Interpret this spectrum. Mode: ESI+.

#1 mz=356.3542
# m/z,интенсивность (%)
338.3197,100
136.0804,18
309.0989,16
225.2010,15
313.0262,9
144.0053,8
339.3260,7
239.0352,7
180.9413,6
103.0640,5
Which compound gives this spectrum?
Composition C22H46NO2+; not identified further. Elutes at 0.4 min.

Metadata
Species: Homo sapiens
Instrument: LTQ Orbitrap Velos
Study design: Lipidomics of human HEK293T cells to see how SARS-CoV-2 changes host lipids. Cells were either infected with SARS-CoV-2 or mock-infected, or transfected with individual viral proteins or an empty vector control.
Time: 48 h
Material: cells
Treatment: viral protein orf7b plasmid
Strain: HEK293T
Title: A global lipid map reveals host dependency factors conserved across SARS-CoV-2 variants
